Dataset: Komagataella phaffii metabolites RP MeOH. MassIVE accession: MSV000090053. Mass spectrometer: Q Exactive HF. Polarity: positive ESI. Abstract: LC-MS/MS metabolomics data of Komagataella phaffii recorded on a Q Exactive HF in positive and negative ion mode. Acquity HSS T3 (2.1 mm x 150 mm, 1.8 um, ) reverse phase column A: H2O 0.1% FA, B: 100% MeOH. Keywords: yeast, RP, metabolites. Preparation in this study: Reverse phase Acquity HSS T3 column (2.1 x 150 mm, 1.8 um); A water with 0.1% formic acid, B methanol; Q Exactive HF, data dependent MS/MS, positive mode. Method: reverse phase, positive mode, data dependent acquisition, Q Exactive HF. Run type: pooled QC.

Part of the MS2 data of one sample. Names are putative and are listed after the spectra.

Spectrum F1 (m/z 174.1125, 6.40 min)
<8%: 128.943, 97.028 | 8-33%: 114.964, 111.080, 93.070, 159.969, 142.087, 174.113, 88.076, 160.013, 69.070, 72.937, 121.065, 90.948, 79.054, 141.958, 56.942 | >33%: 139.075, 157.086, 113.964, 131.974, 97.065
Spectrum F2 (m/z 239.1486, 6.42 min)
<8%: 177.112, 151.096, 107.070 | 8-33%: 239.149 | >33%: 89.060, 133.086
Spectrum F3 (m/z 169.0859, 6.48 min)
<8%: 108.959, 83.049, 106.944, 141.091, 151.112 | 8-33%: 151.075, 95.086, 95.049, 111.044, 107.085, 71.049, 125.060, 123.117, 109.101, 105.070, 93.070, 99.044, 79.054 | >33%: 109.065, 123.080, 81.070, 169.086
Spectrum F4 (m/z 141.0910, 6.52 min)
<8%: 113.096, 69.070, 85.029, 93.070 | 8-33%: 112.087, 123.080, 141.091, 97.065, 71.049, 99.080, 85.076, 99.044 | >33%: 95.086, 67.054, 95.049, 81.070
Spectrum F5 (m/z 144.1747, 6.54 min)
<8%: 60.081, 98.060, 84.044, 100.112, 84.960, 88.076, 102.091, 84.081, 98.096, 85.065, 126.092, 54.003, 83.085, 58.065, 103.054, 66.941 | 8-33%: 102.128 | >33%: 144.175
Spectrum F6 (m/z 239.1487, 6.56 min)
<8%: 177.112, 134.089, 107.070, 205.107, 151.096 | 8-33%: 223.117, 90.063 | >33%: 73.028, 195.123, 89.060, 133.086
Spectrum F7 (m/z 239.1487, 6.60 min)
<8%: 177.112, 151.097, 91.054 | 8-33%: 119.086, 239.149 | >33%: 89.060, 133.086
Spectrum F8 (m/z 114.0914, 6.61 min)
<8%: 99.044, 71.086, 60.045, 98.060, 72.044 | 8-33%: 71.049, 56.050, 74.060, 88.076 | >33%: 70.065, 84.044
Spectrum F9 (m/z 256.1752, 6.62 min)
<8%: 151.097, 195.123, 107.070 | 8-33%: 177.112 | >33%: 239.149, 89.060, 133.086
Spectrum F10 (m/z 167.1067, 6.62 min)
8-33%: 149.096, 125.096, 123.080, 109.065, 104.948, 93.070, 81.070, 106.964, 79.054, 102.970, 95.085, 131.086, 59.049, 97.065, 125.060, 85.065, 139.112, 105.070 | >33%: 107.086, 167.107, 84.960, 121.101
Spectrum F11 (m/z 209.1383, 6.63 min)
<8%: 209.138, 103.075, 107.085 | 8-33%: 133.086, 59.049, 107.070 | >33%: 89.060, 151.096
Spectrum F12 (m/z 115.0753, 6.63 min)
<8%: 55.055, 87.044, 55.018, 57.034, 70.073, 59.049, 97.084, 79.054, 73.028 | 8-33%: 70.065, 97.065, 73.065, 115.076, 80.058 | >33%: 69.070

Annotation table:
F1 (174.1125): Composition C8H16NO3+; not identified further. Confidence 1.00.
Assigned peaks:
174.113 C8H16NO3+ precursor
157.086 C8H13O3+ (loss of NH3)
139.075 C8H11O2+ (loss of H2O + NH3)
121.065 C8H9O+ (loss of 2 H2O + NH3)
111.080 C7H11O+ (loss of CH5NO2)
97.065 C6H9O+ (loss of C2H7NO2)
97.028 C5H5O2+ (loss of C3H11NO)
93.070 C7H9+ (loss of CH7NO3)
79.054 C6H7+ (loss of C2H9NO3)
69.070 C5H9+ (loss of C3H7NO3)
F2 (239.1486): Composition C10H23O6+; not identified further. Class: Organooxygen compounds. May be an in-source fragment. Confidence 1.00.
Assigned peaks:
239.149 C10H23O6+ precursor
177.112 C8H17O4+ (loss of C2H6O2)
133.086 C6H13O3+ (loss of C4H10O3)
89.060 C4H9O2+ (loss of C6H14O4)
F3 (169.0859): Composition C9H13O3+; not identified further.
Structure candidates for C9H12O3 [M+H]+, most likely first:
0.18 3-methyl-2-(3-oxobutyl)-2H-furan-5-one, CC(=O)CCC1OC(=O)C=C1C
0.04 Epoxyoxophorone, CC1(C)CC(=O)C2OC2(C)C1=O
0.03 2-(3-oxobutyl)cyclopentane-1,3-dione, CC(=O)CCC1C(=O)CCC1=O
0.03 CC(=O)CCC1=C(C)COC1=O (in silico)
0.72 something else
Assigned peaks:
169.086 C9H13O3+ precursor
151.075 C9H11O2+ (loss of H2O)
141.091 C8H13O2+ (loss of CO)
125.060 C7H9O2+ (loss of C2H4O)
123.080 C8H11O+ (loss of CH2O2)
111.044 C6H7O2+ (loss of C3H6O)
109.065 C7H9O+ (loss of C2H4O2)
107.085 C8H11+ (loss of CH2O3)
105.070 C8H9+ (loss of CH2O2 + H2O)
99.044 C5H7O2+ (loss of C4H6O)
95.086 C7H11+ (loss of C2H2O3)
95.049 C6H7O+ (loss of C3H6O2)
93.070 C7H9+ (loss of C2H4O3)
83.049 C5H7O+ (loss of C4H6O2)
81.070 C6H9+ (loss of C3H4O3)
79.054 C6H7+ (loss of C3H6O3)
71.049 C4H7O+ (loss of C5H6O2)
F4 (141.0910): Composition C8H13O2+; not identified further. Confidence 1.00.
Structure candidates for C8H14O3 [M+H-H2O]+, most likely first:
0.10 4-keto-n-caprylic acid, CCCCC(=O)CCC(=O)O
0.90 something else
Assigned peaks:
141.091 C8H13O2+ precursor
123.080 C8H11O+ (loss of H2O)
113.096 C7H13O+ (loss of CO)
99.080 C6H11O+ (loss of C2H2O)
99.044 C5H7O2+ (loss of C3H6)
97.065 C6H9O+ (loss of C2H4O)
95.086 C7H11+ (loss of CH2O2)
95.049 C6H7O+ (loss of C2H6O)
93.070 C7H9+ (loss of CH4O2)
85.029 C4H5O2+ (loss of C4H8)
81.070 C6H9+ (loss of C2H4O2)
71.049 C4H7O+ (loss of C4H6O)
69.070 C5H9+ (loss of C3H4O2)
67.054 C5H7+ (loss of C3H6O2)
F5 (144.1747): Ion C9H22N+, likely [M+H]+ of C9H21N; structure open. Class: Organonitrogen compounds.
Structure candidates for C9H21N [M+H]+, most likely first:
0.43 Tripropylamine, CCCN(CCC)CCC
0.04 Triisopropylamine, CC(C)N(C(C)C)C(C)C
0.53 something else
Assigned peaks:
144.175 C9H22N+ precursor
102.128 C6H16N+ (loss of C3H6)
100.112 C6H14N+ (loss of C3H8)
60.081 C3H10N+ (loss of C6H12)
F6 (239.1487): Composition C10H23O6+; not identified further. Class: Organooxygen compounds.
Assigned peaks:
223.117 C9H19O6+ (loss of CH4)
205.107 C9H17O5+ (loss of CH6O)
195.123 C8H19O5+ (loss of C2H4O)
177.112 C8H17O4+ (loss of C2H6O2)
151.096 C6H15O4+ (loss of C4H8O2)
133.086 C6H13O3+ (loss of C4H10O3)
107.070 C4H11O3+ (loss of C6H12O3)
89.060 C4H9O2+ (loss of C6H14O4)
73.028 C3H5O2+ (loss of C7H18O4)
F7 (239.1487): Composition C10H23O6+; not identified further. Class: Organooxygen compounds. Confidence 1.00.
Assigned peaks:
239.149 C10H23O6+ precursor
177.112 C8H17O4+ (loss of C2H6O2)
151.097 C6H15O4+ (loss of C4H8O2)
133.086 C6H13O3+ (loss of C4H10O3)
119.086 C9H11+ (loss of CH12O6)
89.060 C4H9O2+ (loss of C6H14O4)
F8 (114.0914): Composition C6H12NO+; not identified further.
Assigned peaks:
98.060 C5H8NO+ (loss of CH4)
88.076 C4H10NO+ (loss of C2H2)
84.044 C4H6NO+ (loss of C2H6)
74.060 C3H8NO+ (loss of C3H4)
71.086 C5H11+ (loss of HNCO)
71.049 C4H7O+ (loss of C2H5N)
70.065 C4H8N+ (loss of C2H4O)
60.045 C2H6NO+ (loss of C4H6)
56.050 C3H6N+ (loss of C3H6O)
F9 (256.1752): C10H22O6, seen as [M+NH4]+; assigned to pentaethylene glycol, OCCOCCOCCOCCOCCO. Class: Organooxygen compounds. Confidence 0.91.
Structure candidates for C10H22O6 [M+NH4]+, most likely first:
0.91 pentaethylene glycol, OCCOCCOCCOCCOCCO
0.09 something else
Assigned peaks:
239.149 C10H23O6+ (loss of NH3)
195.123 C8H19O5+ (piece *OCCOCCOCCOCCO)
177.112 C8H17O4+ (piece *CCOCCOCCOCCO)
151.097 C6H15O4+ (piece *OCCOCCOCCO)
133.086 C6H13O3+ (piece *CCOCCOCCO)
89.060 C4H9O2+ (piece *CCOCCO)
F10 (167.1067): Composition C10H15O2+; not identified further.
Assigned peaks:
167.107 C10H15O2+ precursor
149.096 C10H13O+ (loss of H2O)
139.112 C9H15O+ (loss of CO)
131.086 C10H11+ (loss of 2 H2O)
125.096 C8H13O+ (loss of C2H2O)
125.060 C7H9O2+ (loss of C3H6)
123.080 C8H11O+ (loss of C2H4O)
121.101 C9H13+ (loss of CH2O2)
109.065 C7H9O+ (loss of C3H6O)
107.086 C8H11+ (loss of C2H4O2)
105.070 C8H9+ (loss of C2H6O2)
97.065 C6H9O+ (loss of C4H6O)
95.085 C7H11+ (loss of C3H4O2)
93.070 C7H9+ (loss of C3H6O2)
85.065 C5H9O+ (loss of C5H6O)
81.070 C6H9+ (loss of C4H6O2)
79.054 C6H7+ (loss of C4H8O2)
59.049 C3H7O+ (loss of C7H8O)
F11 (209.1383): Ion C9H21O5+, likely [M+H]+ of C9H20O5; structure open. Class: Organooxygen compounds. Confidence 0.96.
Assigned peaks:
209.138 C9H21O5+ precursor
151.096 C6H15O4+ (loss of C3H6O)
133.086 C6H13O3+ (loss of C3H8O2)
107.070 C4H11O3+ (loss of C5H10O2)
103.075 C5H11O2+ (loss of C4H10O3)
89.060 C4H9O2+ (loss of C5H12O3)
59.049 C3H7O+ (loss of C6H14O4)
F12 (115.0753): Level 4: C6H10O2 | [M+H]+.
Assigned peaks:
115.076 C6H11O2+ precursor
97.065 C6H9O+ (loss of H2O)
87.044 C4H7O2+ (loss of C2H4)
73.065 C4H9O+ (loss of C2H2O)
69.070 C5H9+ (loss of CH2O2)
57.034 C3H5O+ (loss of C3H6O)
55.055 C4H7+ (loss of C2H4O2)
55.018 C3H3O+ (loss of C3H8O)
